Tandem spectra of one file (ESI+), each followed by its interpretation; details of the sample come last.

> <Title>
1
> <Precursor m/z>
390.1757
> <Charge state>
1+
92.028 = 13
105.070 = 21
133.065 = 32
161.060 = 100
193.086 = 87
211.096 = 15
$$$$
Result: C17H24O9, [M+NH4]+: Syringin or an isomer (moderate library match). COc1cc(C=CCO)cc(OC)c1OC1OC(CO)C(O)C(O)C1O. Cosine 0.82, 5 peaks.
Fragment ions: 211.096 C11H15O4+ | 193.086 C11H13O3+ | 161.060 C10H9O2+ | 133.065 C9H9O+ | 105.070 C8H9+

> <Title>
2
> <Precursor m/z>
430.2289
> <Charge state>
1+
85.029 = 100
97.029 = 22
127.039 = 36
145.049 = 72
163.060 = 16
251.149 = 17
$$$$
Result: Likely formula C17H32O11 ([M+NH4]+, ion C17H36NO11+).
Ranked candidates for C17H32O11 [M+NH4]+: CCCCCOC1OC(CO)C(OC2OC(CO)C(O)C(O)C2O)C(O)C1O 7% | CCCC(C)OC1OC(COC2OC(CO)C(O)C(O)C2O)C(O)C(O)C1O 4% | Isopentyl gentiobioside, CC(C)CCOC1OC(COC2OC(CO)C(O)C(O)C2O)C(O)C(O)C1O 3% | something else 86%
Fragment ions: 251.149 C11H23O6+ | 163.060 C6H11O5+ | 145.049 C6H9O4+ | 127.039 C6H7O3+ | 97.029 C5H5O2+ | 85.029 C4H5O2+

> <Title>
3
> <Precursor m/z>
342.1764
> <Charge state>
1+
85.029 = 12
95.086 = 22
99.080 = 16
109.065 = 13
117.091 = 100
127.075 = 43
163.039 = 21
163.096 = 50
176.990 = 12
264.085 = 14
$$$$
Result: Likely formula C13H24O9 ([M+NH4]+, ion C13H28NO9+).
Fragment ions: 163.096 C7H15O4+ | 163.039 C9H7O3+ | 127.075 C7H11O2+ | 117.091 C6H13O2+ | 109.065 C7H9O+ | 99.080 C6H11O+ | 95.086 C7H11+ | 85.029 C4H5O2+

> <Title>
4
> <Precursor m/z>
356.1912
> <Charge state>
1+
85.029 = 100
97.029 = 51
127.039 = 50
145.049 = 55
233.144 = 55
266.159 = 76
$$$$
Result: The ion is C14H30NO9+.
Fragment ions: 266.159 C11H24NO6+ (loss of C3H6O3) | 145.049 C6H9O4+ | 127.039 C6H7O3+ | 97.029 C5H5O2+ | 85.029 C4H5O2+

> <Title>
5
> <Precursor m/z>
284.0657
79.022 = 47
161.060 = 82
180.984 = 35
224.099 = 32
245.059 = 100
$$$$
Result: Unknown.

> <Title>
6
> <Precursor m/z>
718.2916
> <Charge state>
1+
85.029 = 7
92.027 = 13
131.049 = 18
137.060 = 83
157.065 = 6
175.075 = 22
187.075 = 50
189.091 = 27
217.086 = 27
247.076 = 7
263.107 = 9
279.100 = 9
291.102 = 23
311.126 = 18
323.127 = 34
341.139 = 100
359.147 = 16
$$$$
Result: Likely formula C32H44O17 ([M+NH4]+, ion C32H48NO17+).
Fragment ions: 341.139 C20H21O5+ | 323.127 C20H19O4+ | 291.102 C19H15O3+ | 263.107 C18H15O2+ | 247.076 C17H11O2+ | 217.086 C13H13O3+ | 189.091 C12H13O2+ | 187.075 C12H11O2+ | 175.075 C11H11O2+ | 157.065 C11H9O+ | 137.060 C8H9O2+ | 131.049 C9H7O+ | 85.029 C4H5O2+

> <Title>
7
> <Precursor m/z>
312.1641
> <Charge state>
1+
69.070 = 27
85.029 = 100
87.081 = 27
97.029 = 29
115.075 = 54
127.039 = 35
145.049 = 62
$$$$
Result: Likely formula C12H22O8 ([M+NH4]+, ion C12H26NO8+).
Fragment ions: 145.049 C6H9O4+ | 127.039 C6H7O3+ | 115.075 C6H11O2+ | 97.029 C5H5O2+ | 87.081 C5H11O+ | 85.029 C4H5O2+ | 69.070 C5H9+

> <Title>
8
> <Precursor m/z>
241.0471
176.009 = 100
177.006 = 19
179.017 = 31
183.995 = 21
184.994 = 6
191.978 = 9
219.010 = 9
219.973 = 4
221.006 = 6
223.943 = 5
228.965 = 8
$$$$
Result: No confident match or formula.
